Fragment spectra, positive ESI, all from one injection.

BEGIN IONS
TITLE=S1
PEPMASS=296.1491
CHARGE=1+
103.0391 29 C4H7O3+
105.0700 4 C8H9+
131.0341 7 C5H7O4+
132.0810 5 C9H10N+
136.0619 6
137.0664 4
149.0447 3 C5H9O5+
149.0964 15 C10H13O+
160.0760 4 C10H10NO+
163.0448 3
163.0604 13 C6H11O5+
165.0913 17 C10H13O2+
178.0865 4 C10H12NO2+
190.1229 4 C12H16NO+
191.1068 9 C12H15O2+
192.1021 11 C11H14NO2+
208.1336 11 C12H18NO2+
223.1330 4 C13H19O3+
238.1077 10 C12H16NO4+
250.1440 31 C14H20NO3+
254.1390 4 C13H20NO4+
296.1494 100 C15H22NO5+ (precursor)
END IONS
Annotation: Ion C15H22NO5+, likely [M+H]+ of C15H21NO5; structure open. Estimated probability 0.96. Retention time: 187 s.

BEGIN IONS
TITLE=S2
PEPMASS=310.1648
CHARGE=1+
88.0395 20 C3H6NO2+
132.0809 4 C9H10N+
146.0271 4
149.0961 6 C10H13O+
160.0760 4 C10H10NO+
165.0913 7 C10H13O2+
176.1072 3 C11H14NO+
190.1233 3 C12H16NO+
191.1067 4 C12H15O2+
192.1026 9 C11H14NO2+
208.1339 4 C12H18NO2+
232.0977 3 C13H14NO3+
232.1344 3 C14H18NO2+
250.1443 13 C14H20NO3+
252.1234 8 C13H18NO4+
264.1239 3 C14H18NO4+
274.1107 3
278.1030 3
282.1800 3
292.1187 8
292.1580 4
310.1651 100 C16H24NO5+ (precursor)
END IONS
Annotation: Composition C16H24NO5+; not identified further. Estimated probability 1.00. Retention time: 190 s.

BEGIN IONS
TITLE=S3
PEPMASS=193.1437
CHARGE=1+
81.0702 11 C6H9+
91.0544 10 C7H7+
99.0805 12 C6H11O+
105.0700 21 C8H9+
107.9600 4
109.0650 4
117.0911 100 C6H13O2+
119.0858 15
121.1012 3
122.0969 4
133.0651 15
133.1012 9
135.1012 3
147.0805 16
147.1170 11
148.0759 4
151.0754 4
165.0907 7
175.0754 14
175.0947 36
175.1110 6
176.0703 20
END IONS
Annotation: Ion C9H21O4+, likely [M+H]+ of C9H20O4; structure open. Estimated probability 0.95. Retention time: 193 s.

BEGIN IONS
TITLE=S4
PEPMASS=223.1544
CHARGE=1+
85.0650 2
87.0443 4 C4H7O2+
89.0599 100 C4H9O2+
99.0807 2
101.0600 4 C5H9O2+
103.0755 46 C5H11O2+
107.0704 24 C4H11O3+
117.0911 16 C6H13O2+
135.0808 3
147.1018 14 C7H15O3+
149.0238 3
149.0961 3
161.1178 3
163.0757 3
163.1121 7
165.1123 5 C7H17O4+
177.0908 9
177.1275 2
191.1182 3
205.1036 2
205.1231 3
223.1526 12 C10H23O5+ (precursor)
END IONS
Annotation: Ion C10H23O5+, likely [M+H]+ of C10H22O5; structure open. Class: Organooxygen compounds. Estimated probability 0.98. Retention time: 195 s.
Chance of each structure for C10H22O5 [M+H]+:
  CC(O)COC(C)COCCOCCO (in silico) (0.16)
  2-[2-[2-(2-hydroxyethoxy)ethoxy]propoxy]propan-1-ol, CC(CO)OCC(C)OCCOCCO (0.08)
  CC(CO)OC(C)COCCOCCO (in silico) (0.03)
  other (0.73)

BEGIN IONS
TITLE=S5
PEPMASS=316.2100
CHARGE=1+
81.0701 6 C6H9+
84.0810 4 C5H10N+
102.0915 100 C5H12NO+
115.0390 4 C5H7O3+
123.1170 22 C9H15+
128.1073 4
184.1698 2
316.2131 54 C16H30NO5+ (precursor)
END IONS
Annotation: Ion C16H30NO5+, likely [M+H]+ of C16H29NO5; structure open. Estimated probability 0.91. Retention time: 196 s.
Chance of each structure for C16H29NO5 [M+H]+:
  COC(=O)CCC(=O)OCCN1C(C)(C)CC(O)CC1(C)C (0.11)
  CC1(C)CC(OC(=O)CCCC(=O)O)CC(C)(C)N1CCO (in silico) (0.03)
  COC(=O)CCC(=O)OC1CC(C)(C)N(CCO)C(C)(C)C1 (in silico) (0.03)
  other (0.83)

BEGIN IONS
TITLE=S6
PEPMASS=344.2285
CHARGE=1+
87.0442 3
89.0598 100 C4H9O2+ (piece *CCOCCO)
107.0704 2
133.0860 77 C6H13O3+ (piece *CCOCCOCCO)
177.1124 20 C8H17O4+ (piece *CCOCCOCCOCCO)
221.1387 3
239.1492 4
283.1750 4
327.2015 40 C14H31O8+
END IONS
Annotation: heptaethylene glycol, OCCOCCOCCOCCOCCOCCOCCO; C14H30O8, [M+NH4]+. No standard was run. Class: Organooxygen compounds. Estimated probability 0.96. Retention time: 197 s.
Chance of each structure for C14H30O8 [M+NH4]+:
  heptaethylene glycol, OCCOCCOCCOCCOCCOCCOCCO (0.96)
  other (0.04)

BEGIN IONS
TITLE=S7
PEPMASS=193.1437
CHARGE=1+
75.0445 3
81.0701 2
99.0805 11 C6H11O+
100.0758 2
105.0700 2
117.0911 100 C6H13O2+
133.0646 3
135.1017 3
147.0803 3
175.1338 2
193.1442 4 C9H21O4+ (precursor)
END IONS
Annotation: Composition C9H21O4+; not identified further. Estimated probability 1.00. Retention time: 206 s.

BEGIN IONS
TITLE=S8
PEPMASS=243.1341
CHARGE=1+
84.0446 52 C4H6NO+
86.0966 45 C5H12N+
95.0494 2
109.0649 2
123.0804 3
129.0660 20 C5H9N2O2+
130.0865 5 C6H12NO2+
132.1021 25 C6H14NO2+
137.0598 3
138.0916 10 C8H12NO+
141.1023 7 C7H13N2O+
151.0755 3
155.1181 10 C8H15N2O+
165.0547 4
165.0912 3
169.1338 2
183.0656 4 C9H11O4+
183.1132 100 C9H15N2O2+
197.1288 49 C10H17N2O2+
211.0604 2
211.1082 60 C10H15N2O3+
243.1374 9
END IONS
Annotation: Composition C11H19N2O4+; not identified further. Class: Carboxylic acids and derivatives. Estimated probability 1.00. Retention time: 208 s.

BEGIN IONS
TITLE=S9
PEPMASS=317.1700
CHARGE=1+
82.0654 3
84.0810 4 C5H10N+
87.0442 6 C4H7O2+
104.0708 5 C4H10NO2+
110.0602 17 C6H8NO+
111.0442 5 C6H7O2+
128.0708 7 C6H10NO2+
136.0759 6 C8H10NO+
138.0916 5 C8H12NO+
140.0708 3
164.0709 10 C9H10NO2+
182.0815 100 C9H12NO3+
186.1128 7 C9H16NO3+
214.1078 33 C10H16NO4+
285.1449 8 C13H21N2O5+
299.1604 3
317.1707 8 C14H25N2O6+ (precursor)
END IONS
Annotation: Ion C14H25N2O6+, likely [M+H]+ of C14H24N2O6; structure open. Estimated probability 0.95. Retention time: 212 s.
Chance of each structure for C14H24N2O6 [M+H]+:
  4-{5-[(3-carboxypropyl)carbamoyl]pentanamido}butanoic acid, O=C(O)CCCNC(=O)CCCCC(=O)NCCCC(=O)O (0.19)
  COC(=O)CCNC(=O)CCCCC(=O)NCCC(=O)OC (in silico) (0.15)
  other (0.66)

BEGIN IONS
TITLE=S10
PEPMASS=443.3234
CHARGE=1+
83.0858 3 C6H11+
100.1122 49 C6H14N+
117.1388 4 C6H17N2+
118.0500 3 C4H8NO3+
126.0915 7 C7H12NO+
130.0498 3 C5H8NO3+
167.1182 4 C9H15N2O+
168.1023 5 C9H14NO2+
185.1289 3 C9H17N2O2+
200.1284 12 C10H18NO3+
209.1653 19 C12H21N2O+
210.1493 4 C12H20NO2+
217.1548 3 C10H21N2O3+
226.1919 10 C12H24N3O+
227.1759 7 C12H23N2O2+
252.1709 3 C13H22N3O2+
294.1812 7
343.3076 60 C18H39N4O2+
367.3083 3
393.2869 12 C21H37N4O3+
411.2974 31 C21H39N4O4+
443.3235 100 C22H43N4O5+ (precursor)
END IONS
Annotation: Ion C22H43N4O5+, likely [M+H]+ of C22H42N4O5; structure open. Class: Carboxylic acids and derivatives. Estimated probability 0.97. Retention time: 222 s.
Chance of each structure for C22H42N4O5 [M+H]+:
  COC(=O)CC(=O)NCCCCCCNC(=O)CCCCC(=O)NCCCCCCN (in silico) (0.16)
  other (0.84)

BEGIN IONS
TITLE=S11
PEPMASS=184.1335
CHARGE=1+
85.0649 13 C5H9O+
124.0758 3
152.0704 3
156.1386 100 C9H18NO+
184.1334 11 C10H18NO2+ (precursor)
END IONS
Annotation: Composition C10H18NO2+; not identified further. Estimated probability 1.00. Retention time: 227 s.

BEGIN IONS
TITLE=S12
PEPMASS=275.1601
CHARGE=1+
84.0446 29 C4H6NO+
86.0967 100 C5H12N+
93.0700 8 C7H9+
123.0806 11 C8H11O+
130.0502 11 C5H8NO3+
146.1178 93 C7H16NO2+
151.0752 9 C9H11O2+
161.1330 8
164.0746 7
167.0817 17
179.0706 7 C10H11O3+
183.0837 9
196.9903 16
197.1290 7 C10H17N2O2+
198.1125 8 C10H16NO3+
214.1230 18
215.1084 10
243.1090 8
247.1438 7
257.1284 19
258.1123 28
258.1348 9 C12H20NO5+
END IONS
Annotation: Ion C12H23N2O5+, likely [M+H]+ of C12H22N2O5; structure open. Class: Carboxylic acids and derivatives. Estimated probability 0.95. Retention time: 229 s.

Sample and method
Organism: Pseudo-nitzschia delicatissima
MS platform: Q-Exactive
Sample: material: culture dissolved organic matter; extract: filtered (DOM)
Project: Pseudonitzschia Metabolomes
